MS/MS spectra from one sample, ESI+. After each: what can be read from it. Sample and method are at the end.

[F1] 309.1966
220.1127(100%) [C16H14N+], 207.1047(78%), 218.0968(62%), 232.1127(62%) [C17H14N+], 206.0969(60%) [C15H12N+], 130.0659(54%) [C9H8N+ indolylmethyl (quinolinium)], 180.0815(53%) [C13H10N+], 193.0892(51%), 194.0966(46%) [C14H12N+], 144.0812(45%) [C10H10N+]
ID: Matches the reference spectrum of C-mavacurine. Formula C20H25N2O, ion [M]+, structure CC=C1C[N+]2(C)CCc3c4n(c5ccccc35)C(CO)C1CC42.

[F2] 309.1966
222.1279(100%) [C16H16N+], 309.1969(68%) [C20H25N2O+ (precursor)], 221.1203(30%), 266.1551(29%) [C18H20NO+], 234.1279(24%) [C17H16N+], 144.0813(21%) [C10H10N+], 223.1317(20%), 232.1125(18%) [C17H14N+], 220.1123(17%) [C16H14N+], 120.0812(16%) [C8H10N+]
ID: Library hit: C-mavacurine; C20H25N2O; [M]+; CC=C1C[N+]2(C)CCc3c4n(c5ccccc35)C(CO)C1CC42.

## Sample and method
Extract: methanol
Run type: standard
Method: LC-ESI-QTOF positive mode, C18, MS/MS 30/50/70 eV
Material: pure compound standard: C-mavacurine
Data set: MetaboLights MTBLS142 - GNPS Collected tandem mass spectrometry data on monoterpene indole alkaloids from natural product chemistry research
Accession: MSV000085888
